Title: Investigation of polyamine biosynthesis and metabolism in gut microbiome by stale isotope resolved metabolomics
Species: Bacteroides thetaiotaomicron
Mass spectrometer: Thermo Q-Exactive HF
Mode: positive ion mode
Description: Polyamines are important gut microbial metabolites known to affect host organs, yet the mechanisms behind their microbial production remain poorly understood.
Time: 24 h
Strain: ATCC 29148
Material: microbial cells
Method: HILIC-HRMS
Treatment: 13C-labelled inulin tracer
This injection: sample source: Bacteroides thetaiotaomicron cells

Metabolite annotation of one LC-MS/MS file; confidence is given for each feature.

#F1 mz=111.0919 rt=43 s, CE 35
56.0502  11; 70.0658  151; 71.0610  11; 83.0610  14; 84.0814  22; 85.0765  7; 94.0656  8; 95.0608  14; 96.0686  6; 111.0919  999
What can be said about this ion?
The ion is C6H11N2+. Estimated probability 1.00.
Peak assignments: 56.0502 C3H6N+ loss of C3H5N | 70.0658 C4H8N+ loss of C2H3N | 71.0610 C3H7N2+ loss of C3H4 | 83.0610 C4H7N2+ loss of C2H4 | 84.0814 C5H10N+ loss of HCN | 85.0765 C4H9N2+ loss of C2H2 | 94.0656 C6H8N+ loss of NH3 | 95.0608 C5H7N2+ loss of CH4 | 111.0919 C6H11N2+ precursor

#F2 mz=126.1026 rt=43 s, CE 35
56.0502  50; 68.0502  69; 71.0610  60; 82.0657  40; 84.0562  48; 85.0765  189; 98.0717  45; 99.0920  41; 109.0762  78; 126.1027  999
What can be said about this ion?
The ion is C6H12N3+. Estimated probability 1.00.
Peak assignments: 56.0502 C3H6N+ loss of C3H6N2 | 68.0502 C4H6N+ loss of C2H6N2 | 71.0610 C3H7N2+ loss of C3H5N | 82.0657 C5H8N+ loss of CH4N2 | 84.0562 C3H6N3+ loss of C3H6 | 85.0765 C4H9N2+ loss of C2H3N | 98.0717 C4H8N3+ loss of C2H4 | 99.0920 C5H11N2+ loss of HCN | 109.0762 C6H9N2+ loss of NH3 | 126.1027 C6H12N3+ precursor

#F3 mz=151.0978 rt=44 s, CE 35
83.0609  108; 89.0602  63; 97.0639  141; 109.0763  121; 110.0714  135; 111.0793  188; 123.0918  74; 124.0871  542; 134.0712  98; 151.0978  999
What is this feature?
The ion is C7H11N4+. Estimated probability 1.00.
Peak assignments: 83.0609 C4H7N2+ loss of C3H4N2 | 109.0763 C6H9N2+ loss of CH2N2 | 110.0714 C5H8N3+ loss of C2H3N | 124.0871 C6H10N3+ loss of HCN | 134.0712 C7H8N3+ loss of NH3 | 151.0978 C7H11N4+ precursor

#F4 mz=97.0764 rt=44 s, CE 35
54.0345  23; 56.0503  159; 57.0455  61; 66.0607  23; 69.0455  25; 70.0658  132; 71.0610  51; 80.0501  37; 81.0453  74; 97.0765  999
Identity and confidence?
The ion is C5H9N2+. Estimated probability 1.00.
Peak assignments: 54.0345 C3H4N+ loss of C2H5N | 56.0503 C3H6N+ loss of C2H3N | 57.0455 C2H5N2+ loss of C3H4 | 69.0455 C3H5N2+ loss of C2H4 | 70.0658 C4H8N+ loss of HCN | 71.0610 C3H7N2+ loss of C2H2 | 80.0501 C5H6N+ loss of NH3 | 81.0453 C4H5N2+ loss of CH4 | 97.0765 C5H9N2+ precursor

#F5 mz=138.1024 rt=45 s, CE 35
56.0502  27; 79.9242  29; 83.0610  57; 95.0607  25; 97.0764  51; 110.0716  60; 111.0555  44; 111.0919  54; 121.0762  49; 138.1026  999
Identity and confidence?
The ion is C7H12N3+. Estimated probability 0.95.
Peak assignments: 56.0502 C3H6N+ loss of C4H6N2 | 83.0610 C4H7N2+ loss of C3H5N | 95.0607 C5H7N2+ loss of C2H5N | 97.0764 C5H9N2+ loss of C2H3N | 110.0716 C5H8N3+ loss of C2H4 | 111.0919 C6H11N2+ loss of HCN | 121.0762 C7H9N2+ loss of NH3 | 138.1026 C7H12N3+ precursor

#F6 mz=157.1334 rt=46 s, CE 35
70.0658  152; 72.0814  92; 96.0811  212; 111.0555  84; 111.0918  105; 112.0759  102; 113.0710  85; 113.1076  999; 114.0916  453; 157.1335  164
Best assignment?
The ion is C8H17N2O+. Estimated probability 0.98.
Peak assignments: 70.0658 C4H8N+ loss of C4H9NO | 72.0814 C4H10N+ loss of C4H7NO | 96.0811 C6H10N+ loss of C2H7NO | 111.0918 C6H11N2+ loss of C2H6O | 112.0759 C6H10NO+ loss of C2H7N | 113.0710 C5H9N2O+ loss of C3H8 | 113.1076 C6H13N2+ loss of C2H4O | 114.0916 C6H12NO+ loss of C2H5N | 157.1335 C8H17N2O+ precursor

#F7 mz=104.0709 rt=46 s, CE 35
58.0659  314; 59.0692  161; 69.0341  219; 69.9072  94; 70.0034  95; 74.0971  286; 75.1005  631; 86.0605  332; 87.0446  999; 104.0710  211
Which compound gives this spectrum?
Likely formula C4H9NO2 ([M+H]+, ion C4H10NO2+). Estimated probability 0.98.
Ranked candidates for C4H9NO2 [M+H]+: 3-aminoisobutanoic acid, CC(CN)C(=O)O: 38% | gamma-Aminobutyric acid, NCCCC(=O)O: 8% | not listed: 54%
Peak assignments: 58.0659 C3H8N+ loss of CH2O2 | 69.0341 C4H5O+ loss of H2O + NH3 | 86.0605 C4H8NO+ loss of H2O | 87.0446 C4H7O2+ loss of NH3 | 104.0710 C4H10NO2+ precursor

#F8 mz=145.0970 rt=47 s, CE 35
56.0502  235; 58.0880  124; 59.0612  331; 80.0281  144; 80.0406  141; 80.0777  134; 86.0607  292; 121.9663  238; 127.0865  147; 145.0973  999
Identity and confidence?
The ion is C6H13N2O2+. Estimated probability 0.96.
Peak assignments: 56.0502 C3H6N+ loss of C3H7NO2 | 59.0612 C2H7N2+ loss of C4H6O2 | 86.0607 C4H8NO+ loss of C2H5NO | 127.0865 C6H11N2O+ loss of H2O | 145.0973 C6H13N2O2+ precursor

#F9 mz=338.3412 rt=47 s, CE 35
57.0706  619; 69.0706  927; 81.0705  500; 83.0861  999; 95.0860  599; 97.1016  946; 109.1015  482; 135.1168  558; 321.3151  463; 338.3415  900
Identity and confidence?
The ion is C22H44NO+. Likely class: Fatty Acyls. Possibly formed in the source. Estimated probability 1.00.
Peak assignments: 57.0706 C4H9+ | 69.0706 C5H9+ | 81.0705 C6H9+ | 83.0861 C6H11+ | 95.0860 C7H11+ | 97.1016 C7H13+ | 109.1015 C8H13+ | 135.1168 C10H15+ | 321.3151 C22H41O+ loss of NH3 | 338.3415 C22H44NO+ precursor

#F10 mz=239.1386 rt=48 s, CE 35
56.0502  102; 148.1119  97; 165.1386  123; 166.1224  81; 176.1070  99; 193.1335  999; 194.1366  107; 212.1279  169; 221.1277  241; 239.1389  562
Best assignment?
The ion is C12H19N2O3+. Likely class: Carboxylic acids and derivatives. Estimated probability 0.98.
Ranked candidates for C12H18N2O3 [M+H]+: O=C(O)C1C2CNCC(C2)C2CCCC(=O)N21: 4% | 2-amino-6-(2-formyl-5-methylpyrrol-1-yl)hexanoic acid, Cc1ccc(C=O)n1CCCCC(N)C(=O)O (in silico): 4% | O=C(O)C1CC2(CN1)CC1(CCCC1)NC2=O: 3% | not listed: 89%
Peak assignments: 56.0502 C3H6N+ | 148.1119 C10H14N+ loss of C2H5NO3 | 165.1386 C10H17N2+ loss of C2H2O3 | 166.1224 C10H16NO+ loss of C2H3NO2 | 176.1070 C11H14NO+ loss of CH5NO2 | 193.1335 C11H17N2O+ loss of CH2O2 | 212.1279 C11H18NO3+ loss of HCN | 239.1389 C12H19N2O3+ precursor

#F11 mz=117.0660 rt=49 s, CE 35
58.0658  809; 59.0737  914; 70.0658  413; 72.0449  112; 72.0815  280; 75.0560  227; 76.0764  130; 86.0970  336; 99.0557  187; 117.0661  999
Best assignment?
Likely formula C4H8N2O2 ([M+H]+, ion C4H9N2O2+). Estimated probability 0.92.
Peak assignments: 58.0658 C3H8N+ loss of CHNO2 | 72.0449 C3H6NO+ loss of CH3NO | 75.0560 C2H7N2O+ loss of C2H2O | 99.0557 C4H7N2O+ loss of H2O | 117.0661 C4H9N2O2+ precursor

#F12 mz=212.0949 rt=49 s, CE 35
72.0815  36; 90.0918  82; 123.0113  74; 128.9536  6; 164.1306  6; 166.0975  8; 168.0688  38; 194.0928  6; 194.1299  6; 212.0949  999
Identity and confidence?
The ion is C7H18NO4S+. Likely class: Organic sulfonic acids and derivatives. Estimated probability 1.00.
Ranked candidates for C7H17NO4S [M+H]+: C[N+](C)(CCO)CCCS(=O)(=O)[O-]: 30% | not listed: 70%
Peak assignments: 72.0815 C4H10N+ | 90.0918 C4H12NO+ | 123.0113 C3H7O3S+ loss of C4H11NO | 168.0688 C5H14NO3S+ loss of C2H4O | 212.0949 C7H18NO4S+ precursor

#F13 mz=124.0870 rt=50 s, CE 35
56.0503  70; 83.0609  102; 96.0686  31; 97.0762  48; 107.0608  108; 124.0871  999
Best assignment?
The ion is C6H10N3+. Estimated probability 0.98.
Peak assignments: 56.0503 C3H6N+ loss of C3H4N2 | 83.0609 C4H7N2+ loss of C2H3N | 97.0762 C5H9N2+ loss of HCN | 107.0608 C6H7N2+ loss of NH3 | 124.0871 C6H10N3+ precursor

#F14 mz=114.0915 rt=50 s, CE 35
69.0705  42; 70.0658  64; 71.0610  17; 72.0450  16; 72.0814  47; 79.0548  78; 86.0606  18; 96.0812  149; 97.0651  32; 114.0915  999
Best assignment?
The ion is C6H12NO+. Estimated probability 1.00.
Peak assignments: 69.0705 C5H9+ loss of CH3NO | 70.0658 C4H8N+ loss of C2H4O | 72.0450 C3H6NO+ loss of C3H6 | 72.0814 C4H10N+ loss of C2H2O | 79.0548 C6H7+ loss of H2O + NH3 | 86.0606 C4H8NO+ loss of C2H4 | 96.0812 C6H10N+ loss of H2O | 97.0651 C6H9O+ loss of NH3 | 114.0915 C6H12NO+ precursor

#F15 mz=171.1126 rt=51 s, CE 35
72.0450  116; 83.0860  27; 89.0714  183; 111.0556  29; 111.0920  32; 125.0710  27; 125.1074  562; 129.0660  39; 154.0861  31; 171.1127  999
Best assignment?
The ion is C8H15N2O2+. Estimated probability 0.99.
Peak assignments: 72.0450 C3H6NO+ loss of C5H9NO | 83.0860 C6H11+ loss of C2H4N2O2 | 89.0714 C3H9N2O+ loss of C5H6O | 111.0556 C5H7N2O+ loss of C3H8O | 111.0920 C6H11N2+ loss of C2H4O2 | 125.0710 C6H9N2O+ loss of C2H6O | 125.1074 C7H13N2+ loss of CH2O2 | 129.0660 C5H9N2O2+ loss of C3H6 | 154.0861 C8H12NO2+ loss of NH3 | 171.1127 C8H15N2O2+ precursor

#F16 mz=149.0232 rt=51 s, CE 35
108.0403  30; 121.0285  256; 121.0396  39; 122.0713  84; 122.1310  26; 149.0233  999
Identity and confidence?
The ion is C8H5O3+. Estimated probability 0.94.
Peak assignments: 121.0285 C7H5O2+ loss of CO | 149.0233 C8H5O3+ precursor

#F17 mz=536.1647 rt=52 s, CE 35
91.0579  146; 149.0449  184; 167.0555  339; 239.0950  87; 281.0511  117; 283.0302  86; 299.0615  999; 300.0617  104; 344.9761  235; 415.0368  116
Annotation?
No confident match or formula.

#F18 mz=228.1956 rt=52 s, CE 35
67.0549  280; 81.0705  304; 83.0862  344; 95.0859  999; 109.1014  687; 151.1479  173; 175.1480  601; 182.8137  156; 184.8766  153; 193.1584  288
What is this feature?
The ion is C13H26NO2+. Estimated probability 1.00.
Peak assignments: 67.0549 C5H7+ | 81.0705 C6H9+ | 83.0862 C6H11+ | 95.0859 C7H11+ | 109.1014 C8H13+ | 151.1479 C11H19+ loss of C2H7NO2 | 175.1480 C13H19+ loss of 2 H2O + NH3 | 193.1584 C13H21O+ loss of H2O + NH3

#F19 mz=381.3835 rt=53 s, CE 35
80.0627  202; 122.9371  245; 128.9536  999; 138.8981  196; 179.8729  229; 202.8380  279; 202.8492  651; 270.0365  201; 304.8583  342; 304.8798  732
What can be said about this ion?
No annotation.

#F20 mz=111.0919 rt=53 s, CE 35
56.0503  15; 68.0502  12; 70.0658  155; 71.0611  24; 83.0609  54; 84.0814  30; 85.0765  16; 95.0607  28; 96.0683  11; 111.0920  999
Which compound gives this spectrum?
The ion is C6H11N2+. Estimated probability 1.00.
Peak assignments: 56.0503 C3H6N+ loss of C3H5N | 68.0502 C4H6N+ loss of C2H5N | 70.0658 C4H8N+ loss of C2H3N | 71.0611 C3H7N2+ loss of C3H4 | 83.0609 C4H7N2+ loss of C2H4 | 84.0814 C5H10N+ loss of HCN | 85.0765 C4H9N2+ loss of C2H2 | 95.0607 C5H7N2+ loss of CH4 | 111.0920 C6H11N2+ precursor

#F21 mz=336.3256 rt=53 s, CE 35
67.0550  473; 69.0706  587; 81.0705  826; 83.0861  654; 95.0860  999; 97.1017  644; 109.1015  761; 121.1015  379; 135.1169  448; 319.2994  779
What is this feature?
Likely formula C22H41NO ([M+H]+, ion C22H42NO+). Estimated probability 0.93.
Peak assignments: 67.0550 C5H7+ | 69.0706 C5H9+ | 81.0705 C6H9+ | 83.0861 C6H11+ | 95.0860 C7H11+ | 97.1017 C7H13+ | 109.1015 C8H13+ | 121.1015 C9H13+ | 135.1169 C10H15+ | 319.2994 C22H39O+ loss of NH3

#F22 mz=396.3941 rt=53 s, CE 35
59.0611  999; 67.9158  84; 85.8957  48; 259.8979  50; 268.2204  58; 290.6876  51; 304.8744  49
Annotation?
The ion is C24H50N3O+. Another ion of the same compound would help confirm this. Estimated probability 0.93.
Peak assignments: 59.0611 C2H7N2+

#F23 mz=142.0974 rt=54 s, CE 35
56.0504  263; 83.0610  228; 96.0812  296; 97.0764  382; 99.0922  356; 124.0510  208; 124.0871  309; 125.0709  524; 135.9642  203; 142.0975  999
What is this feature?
Likely formula C6H11N3O ([M+H]+, ion C6H12N3O+). Estimated probability 1.00.
Peak assignments: 56.0504 C3H6N+ loss of C3H6N2O | 83.0610 C4H7N2+ loss of C2H5NO | 97.0764 C5H9N2+ loss of CH3NO | 99.0922 C5H11N2+ loss of HNCO | 124.0871 C6H10N3+ loss of H2O | 125.0709 C6H9N2O+ loss of NH3 | 142.0975 C6H12N3O+ precursor

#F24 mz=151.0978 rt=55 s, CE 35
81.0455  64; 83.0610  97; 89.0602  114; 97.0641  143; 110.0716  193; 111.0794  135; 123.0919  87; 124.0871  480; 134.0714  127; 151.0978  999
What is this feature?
The ion is C7H11N4+. Estimated probability 0.99.
Peak assignments: 81.0455 C4H5N2+ loss of C3H6N2 | 83.0610 C4H7N2+ loss of C3H4N2 | 110.0716 C5H8N3+ loss of C2H3N | 124.0871 C6H10N3+ loss of HCN | 134.0714 C7H8N3+ loss of NH3 | 151.0978 C7H11N4+ precursor

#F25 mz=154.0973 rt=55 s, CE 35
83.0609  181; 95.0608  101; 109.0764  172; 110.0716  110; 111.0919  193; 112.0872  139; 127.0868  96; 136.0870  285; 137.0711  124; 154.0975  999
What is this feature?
Likely formula C7H11N3O ([M+H]+, ion C7H12N3O+). Estimated probability 0.71.
Peak assignments: 83.0609 C4H7N2+ loss of C3H5NO | 95.0608 C5H7N2+ loss of C2H5NO | 109.0764 C6H9N2+ loss of CH3NO | 110.0716 C5H8N3+ loss of C2H4O | 111.0919 C6H11N2+ loss of HNCO | 112.0872 C5H10N3+ loss of C2H2O | 127.0868 C6H11N2O+ loss of HCN | 136.0870 C7H10N3+ loss of H2O | 137.0711 C7H9N2O+ loss of NH3 | 154.0975 C7H12N3O+ precursor

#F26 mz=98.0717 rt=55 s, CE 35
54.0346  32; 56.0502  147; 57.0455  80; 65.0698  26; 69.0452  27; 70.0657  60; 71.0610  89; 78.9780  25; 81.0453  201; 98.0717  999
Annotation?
The ion is C4H8N3+. Estimated probability 1.00.
Peak assignments: 54.0346 C3H4N+ loss of CH4N2 | 56.0502 C3H6N+ loss of CH2N2 | 57.0455 C2H5N2+ loss of C2H3N | 69.0452 C3H5N2+ loss of CH3N | 71.0610 C3H7N2+ loss of HCN | 81.0453 C4H5N2+ loss of NH3 | 98.0717 C4H8N3+ precursor

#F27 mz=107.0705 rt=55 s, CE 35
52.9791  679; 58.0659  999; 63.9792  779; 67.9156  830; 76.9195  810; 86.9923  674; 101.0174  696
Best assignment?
No confident match or formula.

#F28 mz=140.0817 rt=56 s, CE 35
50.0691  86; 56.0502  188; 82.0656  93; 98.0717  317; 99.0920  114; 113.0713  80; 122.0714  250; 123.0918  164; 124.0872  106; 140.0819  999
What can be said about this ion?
Likely formula C6H9N3O ([M+H]+, ion C6H10N3O+). Estimated probability 0.96.
Ranked candidates for C6H9N3O [M+H]+: 4-Amino-5-hydroxymethyl-2-methylpyrimidine, Cc1ncc(CO)c(=N)[nH]1: 33% | not listed: 67%
Peak assignments: 56.0502 C3H6N+ loss of C3H4N2O | 82.0656 C5H8N+ loss of CH2N2O | 98.0717 C4H8N3+ loss of C2H2O | 113.0713 C5H9N2O+ loss of HCN | 122.0714 C6H8N3+ loss of H2O | 140.0819 C6H10N3O+ precursor

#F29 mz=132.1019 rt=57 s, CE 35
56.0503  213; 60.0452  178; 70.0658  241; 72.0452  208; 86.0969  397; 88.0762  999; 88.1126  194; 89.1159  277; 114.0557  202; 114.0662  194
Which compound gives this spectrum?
Likely formula C6H13NO2 ([M+H]+, ion C6H14NO2+). Likely class: Carboxylic acids and derivatives. Estimated probability 0.99.
Ranked candidates for C6H13NO2 [M+H]+: Leucine, CC(C)CC(N)C(=O)O: 31% | not listed: 69%
Peak assignments: 56.0503 C3H6N+ loss of C3H8O2 | 60.0452 C2H6NO+ loss of C4H8O | 70.0658 C4H8N+ loss of C2H6O2 | 72.0452 C3H6NO+ loss of C3H8O | 86.0969 C5H12N+ loss of CH2O2 | 88.0762 C4H10NO+ loss of C2H4O | 88.1126 C5H14N+ loss of CO2

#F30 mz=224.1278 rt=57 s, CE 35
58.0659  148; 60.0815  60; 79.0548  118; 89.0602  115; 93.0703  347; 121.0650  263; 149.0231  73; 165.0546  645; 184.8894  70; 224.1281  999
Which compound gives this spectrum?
The ion is C12H18NO3+. Estimated probability 1.00.
Peak assignments: 58.0659 C3H8N+ | 60.0815 C3H10N+ | 79.0548 C6H7+ | 93.0703 C7H9+ | 121.0650 C8H9O+ | 165.0546 C9H9O3+ loss of C3H9N | 224.1281 C12H18NO3+ precursor

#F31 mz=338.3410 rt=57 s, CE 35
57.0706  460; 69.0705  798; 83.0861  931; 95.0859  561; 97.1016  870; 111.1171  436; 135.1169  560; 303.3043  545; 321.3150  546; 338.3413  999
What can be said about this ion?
The ion is C22H44NO+. Likely class: Fatty Acyls. Estimated probability 1.00.
Peak assignments: 57.0706 C4H9+ | 69.0705 C5H9+ | 83.0861 C6H11+ | 95.0859 C7H11+ | 97.1016 C7H13+ | 111.1171 C8H15+ | 135.1169 C10H15+ | 321.3150 C22H41O+ loss of NH3 | 338.3413 C22H44NO+ precursor

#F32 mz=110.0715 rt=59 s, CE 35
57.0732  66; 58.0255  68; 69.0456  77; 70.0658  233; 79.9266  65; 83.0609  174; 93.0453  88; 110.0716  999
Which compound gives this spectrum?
The ion is C5H8N3+. Estimated probability 1.00.
Peak assignments: 69.0456 C3H5N2+ loss of C2H3N | 70.0658 C4H8N+ loss of CN2 | 83.0609 C4H7N2+ loss of HCN | 93.0453 C5H5N2+ loss of NH3 | 110.0716 C5H8N3+ precursor

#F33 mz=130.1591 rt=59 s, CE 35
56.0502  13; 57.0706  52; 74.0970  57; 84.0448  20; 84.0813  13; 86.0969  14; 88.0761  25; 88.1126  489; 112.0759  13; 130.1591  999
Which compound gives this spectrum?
The ion is C8H20N+. Likely class: Organonitrogen compounds. Estimated probability 1.00.
Peak assignments: 57.0706 C4H9+ loss of C4H11N | 74.0970 C4H12N+ loss of C4H8 | 88.1126 C5H14N+ loss of C3H6 | 130.1591 C8H20N+ precursor

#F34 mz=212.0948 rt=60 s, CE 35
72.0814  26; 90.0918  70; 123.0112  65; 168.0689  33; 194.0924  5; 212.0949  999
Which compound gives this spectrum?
The ion is C7H18NO4S+. Likely class: Organic sulfonic acids and derivatives. Estimated probability 1.00.
Peak assignments: 72.0814 C4H10N+ | 90.0918 C4H12NO+ | 123.0112 C3H7O3S+ loss of C4H11NO | 168.0689 C5H14NO3S+ loss of C2H4O | 212.0949 C7H18NO4S+ precursor

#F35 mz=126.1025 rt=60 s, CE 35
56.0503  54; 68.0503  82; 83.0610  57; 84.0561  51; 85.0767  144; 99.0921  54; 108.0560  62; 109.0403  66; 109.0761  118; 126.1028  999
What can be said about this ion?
The ion is C6H12N3+. Possibly formed in the source. Estimated probability 0.99.
Peak assignments: 56.0503 C3H6N+ loss of C3H6N2 | 68.0503 C4H6N+ loss of C2H6N2 | 83.0610 C4H7N2+ loss of C2H5N | 84.0561 C3H6N3+ loss of C3H6 | 85.0767 C4H9N2+ loss of C2H3N | 99.0921 C5H11N2+ loss of HCN | 109.0761 C6H9N2+ loss of NH3 | 126.1028 C6H12N3+ precursor

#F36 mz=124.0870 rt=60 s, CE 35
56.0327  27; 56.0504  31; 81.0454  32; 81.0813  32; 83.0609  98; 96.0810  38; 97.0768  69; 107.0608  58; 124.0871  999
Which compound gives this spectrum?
The ion is C6H10N3+. Likely class: Diazines. Possibly formed in the source. Estimated probability 1.00.
Peak assignments: 56.0504 C3H6N+ loss of C3H4N2 | 81.0454 C4H5N2+ loss of C2H5N | 83.0609 C4H7N2+ loss of C2H3N | 97.0768 C5H9N2+ loss of HCN | 107.0608 C6H7N2+ loss of NH3 | 124.0871 C6H10N3+ precursor

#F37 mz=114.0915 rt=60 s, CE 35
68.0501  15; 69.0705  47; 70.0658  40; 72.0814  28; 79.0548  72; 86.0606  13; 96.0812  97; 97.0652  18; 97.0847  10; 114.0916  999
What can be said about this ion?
The ion is C6H12NO+. Estimated probability 1.00.
Peak assignments: 68.0501 C4H6N+ loss of C2H6O | 69.0705 C5H9+ loss of CH3NO | 70.0658 C4H8N+ loss of C2H4O | 72.0814 C4H10N+ loss of C2H2O | 79.0548 C6H7+ loss of H2O + NH3 | 86.0606 C4H8NO+ loss of C2H4 | 96.0812 C6H10N+ loss of H2O | 97.0652 C6H9O+ loss of NH3 | 114.0916 C6H12NO+ precursor

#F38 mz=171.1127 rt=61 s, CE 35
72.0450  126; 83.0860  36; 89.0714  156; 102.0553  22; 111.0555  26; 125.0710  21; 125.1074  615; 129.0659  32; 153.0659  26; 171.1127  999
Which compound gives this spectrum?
The ion is C8H15N2O2+. Estimated probability 0.99.
Peak assignments: 72.0450 C3H6NO+ loss of C5H9NO | 83.0860 C6H11+ loss of C2H4N2O2 | 89.0714 C3H9N2O+ loss of C5H6O | 111.0555 C5H7N2O+ loss of C3H8O | 125.1074 C7H13N2+ loss of CH2O2 | 129.0659 C5H9N2O2+ loss of C3H6 | 171.1127 C8H15N2O2+ precursor
